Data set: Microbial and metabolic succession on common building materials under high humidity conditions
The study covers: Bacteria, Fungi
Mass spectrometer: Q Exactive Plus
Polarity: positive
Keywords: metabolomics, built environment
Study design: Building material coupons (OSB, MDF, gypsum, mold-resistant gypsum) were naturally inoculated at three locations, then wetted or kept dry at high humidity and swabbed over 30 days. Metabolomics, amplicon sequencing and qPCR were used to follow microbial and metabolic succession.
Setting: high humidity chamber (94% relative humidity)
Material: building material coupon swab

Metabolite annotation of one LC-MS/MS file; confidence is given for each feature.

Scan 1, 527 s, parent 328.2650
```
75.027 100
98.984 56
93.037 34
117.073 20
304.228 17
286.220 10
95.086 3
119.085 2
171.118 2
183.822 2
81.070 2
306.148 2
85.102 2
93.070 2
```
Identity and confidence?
No confident match or formula.

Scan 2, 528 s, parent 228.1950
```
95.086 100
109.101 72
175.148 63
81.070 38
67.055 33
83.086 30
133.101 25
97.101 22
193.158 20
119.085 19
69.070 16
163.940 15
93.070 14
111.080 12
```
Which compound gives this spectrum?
Composition C13H26NO2+; not identified further. Class: Fatty Acyls.

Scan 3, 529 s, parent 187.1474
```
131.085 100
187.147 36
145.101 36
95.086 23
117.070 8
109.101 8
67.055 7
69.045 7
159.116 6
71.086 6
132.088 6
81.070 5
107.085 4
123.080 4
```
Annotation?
Composition C14H19+; not identified further.

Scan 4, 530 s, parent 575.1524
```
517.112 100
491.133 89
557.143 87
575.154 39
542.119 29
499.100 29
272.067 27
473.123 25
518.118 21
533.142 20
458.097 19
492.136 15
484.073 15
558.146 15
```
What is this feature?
C31H27O11+; most likely C31H26O11 as [M+H]+. No structure assigned. Class: Naphthopyrans.
Structure candidates for C31H26O11 [M+H]+, most likely first: COc1cc(OC)c2c(O)c3c(c(-c4c(O)cc5cc(O)c6c(=O)cc(C)oc6c5c4OC)c2c1)OC(C)(O)CC3=O: 0.06; Aurasperone F, COc1cc(OC)c2c(O)c3c(=O)cc(C)oc3c(-c3c(O)cc4cc5c(c(O)c4c3OC)C(=O)CC(C)(O)O5)c2c1: 0.05; not listed: 0.89

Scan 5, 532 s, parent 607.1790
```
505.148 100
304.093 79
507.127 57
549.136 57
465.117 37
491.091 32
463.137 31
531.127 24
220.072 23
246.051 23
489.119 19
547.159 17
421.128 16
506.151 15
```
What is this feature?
Composition C32H31O12+; not identified further. Class: Naphthopyrans.

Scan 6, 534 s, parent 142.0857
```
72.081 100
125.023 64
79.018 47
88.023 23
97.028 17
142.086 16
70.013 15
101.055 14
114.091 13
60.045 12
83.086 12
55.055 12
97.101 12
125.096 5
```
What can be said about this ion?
Composition C7H12NO2+; not identified further.

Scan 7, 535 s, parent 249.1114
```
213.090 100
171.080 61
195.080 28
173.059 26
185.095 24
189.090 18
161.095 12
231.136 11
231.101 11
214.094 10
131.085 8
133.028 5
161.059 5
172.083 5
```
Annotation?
C14H17O4+; most likely C14H16O4 as [M+H]+. No structure assigned. Class: Benzopyrans.
Structure candidates for C14H16O4 [M+H]+, most likely first: 8-hydroxy-3-(4-oxopentyl)-3,4-dihydroisochromen-1-one, CC(=O)CCCC1Cc2cccc(O)c2C(=O)O1: 0.30; not listed: 0.70

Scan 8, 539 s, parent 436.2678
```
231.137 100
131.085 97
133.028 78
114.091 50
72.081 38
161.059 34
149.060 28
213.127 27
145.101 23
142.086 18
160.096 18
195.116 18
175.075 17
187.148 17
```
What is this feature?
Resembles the [M+H]+ spectrum of Berkedrimane B (CC(=O)NC(C(=O)OC1CCC(C)(C)C2CC=C3C(=O)OCC3(O)C12C)C(C)C, m/z 408.2381); the precursor differs by +C2H4. Ion C24H38NO6+, neutral C24H37NO6. The formula is firmer than the structure.

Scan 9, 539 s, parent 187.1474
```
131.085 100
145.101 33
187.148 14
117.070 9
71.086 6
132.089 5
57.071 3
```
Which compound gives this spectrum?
Composition C14H19+; not identified further.

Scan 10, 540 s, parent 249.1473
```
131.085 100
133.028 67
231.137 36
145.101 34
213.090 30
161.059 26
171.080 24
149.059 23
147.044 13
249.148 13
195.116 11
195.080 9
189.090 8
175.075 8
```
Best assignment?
Composition C15H21O3+; not identified further.

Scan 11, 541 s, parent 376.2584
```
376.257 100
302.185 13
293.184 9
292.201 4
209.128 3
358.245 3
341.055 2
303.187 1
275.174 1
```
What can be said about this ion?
Composition C21H34N3O3+; not identified further. Class: Benzene and substituted derivatives.

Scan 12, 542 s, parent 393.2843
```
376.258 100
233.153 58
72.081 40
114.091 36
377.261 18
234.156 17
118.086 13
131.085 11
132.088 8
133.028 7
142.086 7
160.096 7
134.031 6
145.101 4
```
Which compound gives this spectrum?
Ion formula probably C21H37N4O3+.

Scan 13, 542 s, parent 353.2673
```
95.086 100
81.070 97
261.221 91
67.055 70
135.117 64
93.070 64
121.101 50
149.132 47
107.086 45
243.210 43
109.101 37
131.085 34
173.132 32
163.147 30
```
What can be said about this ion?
[M+H]+ of MG 18:3, C21H36O4.

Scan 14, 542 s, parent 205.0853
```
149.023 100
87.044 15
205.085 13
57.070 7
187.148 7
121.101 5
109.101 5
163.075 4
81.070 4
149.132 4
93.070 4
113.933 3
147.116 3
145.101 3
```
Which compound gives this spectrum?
Composition C12H13O3+; not identified further. Possibly formed in the source.

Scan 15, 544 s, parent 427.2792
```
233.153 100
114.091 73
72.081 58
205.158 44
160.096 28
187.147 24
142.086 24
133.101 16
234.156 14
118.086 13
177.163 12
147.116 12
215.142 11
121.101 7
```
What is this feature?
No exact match. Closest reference: Purpuride, CC(=O)NC(C(=O)OC1CCC(C)(C)C2CCC3=C(COC3=O)C12C)C(C)C ([M+NH4]+ 409.2697), shifted by +18.0106 (+H2O). That gives C22H39N2O6+. Treat the relationship as a lead only.

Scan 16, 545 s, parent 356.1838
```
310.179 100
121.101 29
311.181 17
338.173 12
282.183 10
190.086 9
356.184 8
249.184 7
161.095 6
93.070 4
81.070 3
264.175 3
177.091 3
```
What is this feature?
Composition C21H26NO4+; not identified further.

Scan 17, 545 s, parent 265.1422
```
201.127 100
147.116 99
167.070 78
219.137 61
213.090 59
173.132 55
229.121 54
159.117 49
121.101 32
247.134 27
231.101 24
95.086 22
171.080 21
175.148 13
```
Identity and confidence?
Composition C15H21O4+; not identified further. Class: Prenol lipids.

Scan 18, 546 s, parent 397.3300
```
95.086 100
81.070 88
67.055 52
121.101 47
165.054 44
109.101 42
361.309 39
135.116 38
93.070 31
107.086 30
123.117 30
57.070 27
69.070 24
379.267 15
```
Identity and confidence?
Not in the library, but it fragments like FA 20:2 offset by +88.0524 = +C4H8O2. That gives C24H44O4 ([M+H]+). Treat the relationship as a lead only.

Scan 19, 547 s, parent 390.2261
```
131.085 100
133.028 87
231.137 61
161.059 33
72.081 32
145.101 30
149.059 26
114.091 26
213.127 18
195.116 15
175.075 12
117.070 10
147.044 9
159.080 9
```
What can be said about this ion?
Composition C22H32NO5+; not identified further. Class: Naphthofurans.

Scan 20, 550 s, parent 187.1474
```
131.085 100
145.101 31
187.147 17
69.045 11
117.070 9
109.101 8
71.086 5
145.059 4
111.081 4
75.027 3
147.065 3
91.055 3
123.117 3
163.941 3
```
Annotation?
Composition C14H19+; not identified further.

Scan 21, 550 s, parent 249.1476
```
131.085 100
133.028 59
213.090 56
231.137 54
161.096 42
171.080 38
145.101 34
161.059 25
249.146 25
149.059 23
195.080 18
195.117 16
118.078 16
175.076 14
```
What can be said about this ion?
C15H21O3+; most likely C15H20O3 as [M+H]+. No structure assigned.

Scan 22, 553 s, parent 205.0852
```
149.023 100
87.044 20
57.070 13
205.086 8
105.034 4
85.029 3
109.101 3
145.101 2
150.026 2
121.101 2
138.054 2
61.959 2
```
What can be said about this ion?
Composition C12H13O3+; not identified further. Possibly formed in the source.

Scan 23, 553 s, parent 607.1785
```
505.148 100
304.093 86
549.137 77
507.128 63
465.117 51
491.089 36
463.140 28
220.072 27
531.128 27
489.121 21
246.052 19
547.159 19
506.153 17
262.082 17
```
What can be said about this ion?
Composition C32H31O12+; not identified further. Class: Naphthopyrans.

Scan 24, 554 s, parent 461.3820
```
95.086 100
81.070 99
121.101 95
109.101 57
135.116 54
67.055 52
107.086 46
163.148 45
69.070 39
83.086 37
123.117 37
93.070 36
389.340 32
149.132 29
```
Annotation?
C26H53O6+; most likely C26H52O6 as [M+H]+. No structure assigned.
Structure candidates for C26H52O6 [M+H]+, most likely first: CCCCCCCCCC(O)C(O)CCC(O)C(O)CCCCCCCCCCC(=O)O (in silico): 0.09; 2,16,17,21-tetrahydroxyhexacosanoic acid, CCCCCC(O)CCCC(O)C(O)CCCCCCCCCCCCCC(O)C(=O)O: 0.05; not listed: 0.86

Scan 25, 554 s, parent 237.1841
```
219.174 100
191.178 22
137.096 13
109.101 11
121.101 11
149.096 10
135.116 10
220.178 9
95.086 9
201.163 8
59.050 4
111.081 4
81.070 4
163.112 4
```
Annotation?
Composition C15H25O2+; not identified further. Class: Prenol lipids.

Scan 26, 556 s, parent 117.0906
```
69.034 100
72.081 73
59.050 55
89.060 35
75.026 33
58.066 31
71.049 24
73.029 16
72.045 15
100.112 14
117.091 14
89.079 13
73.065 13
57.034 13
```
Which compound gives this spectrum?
Composition C6H13O2+; not identified further.

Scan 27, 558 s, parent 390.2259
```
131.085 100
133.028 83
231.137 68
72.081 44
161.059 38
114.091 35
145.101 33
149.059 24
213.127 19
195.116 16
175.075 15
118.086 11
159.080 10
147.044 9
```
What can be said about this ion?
Composition C22H32NO5+; not identified further. Class: Naphthofurans.

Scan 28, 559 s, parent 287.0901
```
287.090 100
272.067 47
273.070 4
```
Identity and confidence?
C16H15O5+; most likely C16H14O5 as [M+H]+. No structure assigned.
Structure candidates for C16H14O5 [M+H]+, most likely first: Heminigerone, COc1cc(OC)c2c(O)c3c(=O)cc(C)oc3cc2c1: 0.10; Flavasperone, COc1cc(OC)c2c(c1)cc(O)c1c(=O)cc(C)oc12: 0.05; not listed: 0.85

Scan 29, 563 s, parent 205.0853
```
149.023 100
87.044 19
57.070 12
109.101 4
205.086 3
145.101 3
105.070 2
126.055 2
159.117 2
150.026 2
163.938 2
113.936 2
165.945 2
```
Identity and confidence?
Composition C12H13O3+; not identified further.

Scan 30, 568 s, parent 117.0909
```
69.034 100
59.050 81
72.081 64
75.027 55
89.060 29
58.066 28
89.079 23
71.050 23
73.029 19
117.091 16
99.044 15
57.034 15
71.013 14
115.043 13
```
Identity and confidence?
Composition C6H13O2+; not identified further.

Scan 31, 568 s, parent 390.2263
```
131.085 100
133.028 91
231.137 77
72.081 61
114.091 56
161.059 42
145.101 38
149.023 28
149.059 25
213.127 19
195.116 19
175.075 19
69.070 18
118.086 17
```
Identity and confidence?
Composition C22H32NO5+; not identified further. Class: Naphthofurans.

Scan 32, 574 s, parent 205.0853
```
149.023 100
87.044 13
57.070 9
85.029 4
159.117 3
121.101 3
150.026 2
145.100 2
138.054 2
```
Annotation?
Composition C12H13O3+; not identified further.

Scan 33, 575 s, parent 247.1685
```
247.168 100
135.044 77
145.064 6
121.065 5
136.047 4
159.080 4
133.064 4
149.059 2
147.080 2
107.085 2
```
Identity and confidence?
Composition C16H23O2+; not identified further.
